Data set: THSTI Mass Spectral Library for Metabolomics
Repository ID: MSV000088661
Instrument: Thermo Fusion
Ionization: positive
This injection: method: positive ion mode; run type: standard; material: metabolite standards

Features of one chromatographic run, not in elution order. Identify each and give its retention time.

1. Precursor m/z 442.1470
64.024 (6%)  100.125 (6%)  103.878 (6%)  115.086 (6%) [C5H11N2O+]  120.044 (8%) [C7H6NO+]  128.953 (7%)  144.927 (16%)  160.901 (12%)  176.056 (18%) [C7H6N5O+ (*Cc1cnc2[nH]c(N)nc(=O)c2n1)]  295.093 (100%)  303.232 (6%)  313.103 (13%)  318.098 (6%) [C17H12N5O2+]
Annotation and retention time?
Best structure, with high confidence: folic acid, Nc1nc(=O)c2nc(CNc3ccc(C(=O)NC(CCC(=O)O)C(=O)O)cc3)cnc2[nH]1 (C19H19N7O6, [M+H]+). Class: Carboxylic acids and derivatives. (p = 0.94). RT = 6.8 min.
Chance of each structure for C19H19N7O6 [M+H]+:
- folic acid, Nc1nc(=O)c2nc(CNc3ccc(C(=O)NC(CCC(=O)O)C(=O)O)cc3)cnc2[nH]1 (94%)
- something else (6%)

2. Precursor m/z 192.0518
59.905 (1%)  67.029 (3%) [C3H3N2+]  77.013 (2%) [C4HN2+]  80.013 (1%) [C4H2NO+]  87.863 (1%)  92.024 (10%) [C4H2N3+]  94.040 (3%) [C4H4N3+ loss of C3H2N2O2]  96.055 (1%) [C4H6N3+ loss of C3N2O2]  98.096 (3%)  112.050 (6%)  119.035 (14%) [C5H3N4+ loss of C2H3NO2]  122.035 (7%) [C5H4N3O+ loss of C2H2N2O]  124.050 (8%) [C5H6N3O+ loss of C2N2O]  137.045 (14%) [C5H5N4O+ loss of C2HNO]  140.045 (4%)  142.067 (1%)  147.030 (34%)  149.045 (29%) [C6H5N4O+ loss of HNCO]  164.056 (2%) [C6H6N5O+ loss of CO]  165.040 (8%) [C6H5N4O2+ loss of HCN]  174.148 (3%)  192.051 (100%) [C7H6N5O2+ (precursor)]
Annotation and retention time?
C7H6N5O2+; most likely C7H5N5O2 as [M+H]+. No structure assigned. Class: Pteridines and derivatives. (p = 0.94). RT = 0.9 min.
Chance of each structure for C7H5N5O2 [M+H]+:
- 2-amino-4-oxo-1H-pteridine-6-carbaldehyde, Nc1nc(=O)c2nc(C=O)cnc2[nH]1 (20%)
- 7-amino-8H-pyrazino[2,3-e][1,3]diazepine-5,9-dione, Nc1nc(=O)c2nccnc2c(=O)[nH]1 (9%)
- something else (71%)

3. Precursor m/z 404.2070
56.930 (6%)  69.033 (14%) [C4H5O+]  93.070 (17%) [C7H9+]  105.070 (100%) [C8H9+]  112.895 (34%)  114.893 (7%)  119.085 (25%) [C9H11+]  121.064 (38%) [C8H9O+]  129.054 (8%) [C6H9O3+]  133.064 (7%) [C9H9O+]  147.064 (15%) [C6H11O4+]  267.121 (7%)  367.200 (6%)
Annotation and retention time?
C22H30NO6+; most likely C22H26O6 as [M+NH4]+. No structure assigned. (p = 0.92). RT = 0.6 min.
Chance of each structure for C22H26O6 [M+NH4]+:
- Cc1ccc(C2OC3COC(c4ccc(C)cc4)OC3C(C(O)CO)O2)cc1 (47%)
- Cc1ccc(C2OCC(C(O)C(O)C3COC(c4ccc(C)cc4)O3)O2)cc1 (9%)
- Cc1ccccc1C1OC2COC(c3ccccc3C)OC2C(C(O)CO)O1 (4%)
- Cc1ccc(C2OCC(C3OC(c4ccc(C)cc4)OC3C(O)CO)O2)cc1 (3%)
- something else (37%)

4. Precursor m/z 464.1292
63.094 (3%)  86.886 (3%)  120.044 (8%) [C7H6NO+]  128.953 (5%)  144.927 (10%)  160.901 (6%)  176.056 (10%)  198.038 (28%) [C7H5N5NaO+]  289.079 (14%) [C12H14N2NaO5+]  292.757 (4%)  295.093 (21%)  317.075 (85%)  329.765 (4%)  335.085 (18%) [C14H12N6NaO3+]  406.444 (4%)  436.340 (4%)  446.117 (5%) [C19H17N7NaO5+ loss of H2O]  464.128 (100%) [C19H19N7NaO6+ (precursor)]
What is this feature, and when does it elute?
[M+Na]+ of folic acid (C19H19N7O6); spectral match. Nc1nc(=O)c2nc(CNc3ccc(C(=O)NC(CCC(=O)O)C(=O)O)cc3)cnc2[nH]1. Belongs to Organic acids and derivatives / Carboxylic acids and derivatives. RT = 6.6 min

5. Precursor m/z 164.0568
55.016 (3%)  92.024 (25%) [C4H2N3+ loss of C2H4N2O]  94.040 (6%) [C4H4N3+ loss of C2H2N2O]  96.055 (9%) [C4H6N3+ loss of C2N2O]  110.035 (4%) [C4H4N3O+ loss of C2H2N2]  115.879 (3%)  119.035 (28%) [C5H3N4+ loss of CH3NO]  121.051 (34%) [C5H5N4+ loss of HNCO]  137.045 (29%) [C5H5N4O+ loss of HCN]  164.056 (100%) [C6H6N5O+ (precursor)]
Which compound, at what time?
Level 2: Pterin | C6H5N5O | [M+H]+ | N=c1nc(O)c2nccnc2[nH]1. (Organoheterocyclic compounds > Pteridines and derivatives). RT = 1.2 min

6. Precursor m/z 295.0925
84.044 (6%) [C4H6NO+]  92.049 (6%) [C6H6N+]  120.044 (20%) [C7H6NO+]  121.028 (30%) [C7H5O2+]  130.050 (9%) [C5H8NO3+]  148.039 (100%) [C8H6NO2+]
Identity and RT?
C13H15N2O6+; most likely C13H14N2O6 as [M+H]+. No structure assigned. Class: Carboxylic acids and derivatives. (p = 1.00). RT = 1.6 min.
Chance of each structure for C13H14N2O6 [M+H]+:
- 2-[(4-formamidobenzoyl)amino]pentanedioic acid, O=CNc1ccc(C(=O)NC(CCC(=O)O)C(=O)O)cc1 (in silico) (17%)
- something else (83%)

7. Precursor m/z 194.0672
62.980 (5%)  64.921 (5%)  89.065 (5%)  107.049 (8%)  119.035 (6%) [C5H3N4+ loss of C2H5NO2]  120.043 (8%)  135.044 (20%)  136.061 (100%) [C5H6N5+ loss of C2H2O2]  152.056 (19%) [C5H6N5O+ loss of C2H2O]  165.064 (77%) [C6H7N5O+•]  194.067 (21%) [C7H8N5O2+ (precursor)]
Identity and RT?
C7H8N5O2+; most likely C7H7N5O2 as [M+H]+. No structure assigned. (p = 0.74). RT = 1.0 min.
Chance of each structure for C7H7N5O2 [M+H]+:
- 6-aminopurine-9-carboxylic acid methyl ester, COC(=O)n1cnc2c(N)ncnc21 (20%)
- 1-(2-amino-7H-purin-6-yl)-2-hydroxyethanone, Nc1nc(C(=O)CO)c2[nH]cnc2n1 (5%)
- something else (75%)

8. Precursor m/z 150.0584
61.010 (2%) [C2H5S+ loss of C3H7NO2]  70.065 (2%)  74.024 (4%) [C2H4NO2+ loss of C3H8S]  74.060 (2%) [C3H8NO+ loss of C2H4OS]  84.044 (6%) [C4H6NO+ loss of CH6OS]  85.028 (4%) [C4H5O2+ loss of CH7NS]  87.026 (21%) [C4H7S+ loss of CH5NO2]  88.076 (3%)  102.055 (30%) [C4H8NO2+ loss of CH4S]  104.053 (100%) [C4H10NS+ loss of CH2O2]  105.037 (3%) [C4H9OS+ loss of CH3NO]  132.102 (4%)  133.032 (74%) [C5H9O2S+ loss of NH3]  150.058 (11%) [C5H12NO2S+ (precursor)]
Annotation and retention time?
Methionine, C5H11NO2S, [M+H]+, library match (level 2). SMILES C(N)(CCSC)C(=O)O. Class: Organic acids and derivatives / Carboxylic acids and derivatives. RT = 1.6 min

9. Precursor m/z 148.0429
74.006 (100%) [C2H4NS+ loss of C3H6O2]  76.985 (5%)  87.886 (5%)  88.021 (15%) [C3H6NS+ loss of C2H4O2]  102.001 (27%) [C3H4NOS+ loss of C2H6O]  120.011 (58%) [C3H6NO2S+ loss of C2H4]  148.042 (54%) [C5H10NO2S+ (precursor)]
Which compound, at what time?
The ion is C5H10NO2S+. Class: Carboxylic acids and derivatives. (p = 0.99). RT = 1.8 min.
Chance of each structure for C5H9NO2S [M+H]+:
- ethyl 2-(methylamino)-2-sulfanylideneacetate, CCOC(=O)C(=S)NC (14%)
- something else (86%)

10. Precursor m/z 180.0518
72.965 (2%)  80.024 (5%) [C3H2N3+]  82.040 (2%) [C3H4N3+ loss of C3H2N2O2]  107.035 (3%) [C4H3N4+ loss of C2H3NO2]  108.019 (18%) [C4H2N3O+ loss of C2H4N2O]  109.889 (2%)  110.035 (15%) [C4H4N3O+ loss of C2H2N2O]  125.045 (8%) [C4H5N4O+ loss of C2HNO]  135.030 (12%) [C5H3N4O+ loss of CH3NO]  139.050 (4%)  152.056 (5%) [C5H6N5O+ loss of CO]  153.040 (7%) [C5H5N4O2+ loss of HCN]  157.106 (2%)  163.025 (11%)  180.051 (100%) [C6H6N5O2+ (precursor)]
Identity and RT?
C6H6N5O2+; most likely C6H5N5O2 as [M+H]+. No structure assigned. (p = 0.95). RT = 1.5 min.
Chance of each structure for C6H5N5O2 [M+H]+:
- Xanthopterin, Nc1nc(O)c2[nH]c(=O)cnc2n1 (24%)
- Isoxanthopterin, N=c1nc(O)c2ncc(O)nc2[nH]1 (10%)
- 2,3-diaminopyrrolo[3,4-b]pyrazine-5,7-dione, Nc1nc2c(nc1N)C(=O)NC2=O (3%)
- something else (63%)

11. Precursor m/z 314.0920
103.021 (13%) [C4H7OS+]  112.896 (4%)  136.061 (100%) [C5H6N5+]  146.021 (2%)  161.027 (4%)  314.090 (10%) [C11H16N5O4S+ (precursor)]
Which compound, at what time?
C11H16N5O4S+; most likely C11H15N5O4S as [M+H]+. No structure assigned. (p = 0.86). RT = 0.7 min

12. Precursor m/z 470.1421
57.989 (4%)  112.896 (5%)  120.044 (16%) [C7H6NO+]  128.953 (8%)  144.927 (7%)  160.901 (16%)  176.056 (30%) [C7H6N5O+]  187.059 (5%) [C8H11O5+]  187.069 (4%)  295.093 (100%)  313.104 (12%) [C14H13N6O3+]  323.088 (8%) [C15H11N6O3+]  341.099 (33%) [C15H13N6O4+]  378.707 (4%)  404.385 (4%)  470.142 (5%) [C20H20N7O7+ (precursor)]
Which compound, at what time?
C20H20N7O7+; most likely C20H19N7O7 as [M+H]+. No structure assigned. Class: Carboxylic acids and derivatives. (p = 0.93). RT = 6.5 min.
Chance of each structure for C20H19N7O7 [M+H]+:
- N=c1nc(O)c2nc(CN(C=O)c3ccc(C(=O)NC(CCC(=O)O)C(=O)O)cc3)cnc2[nH]1 (45%)
- something else (55%)
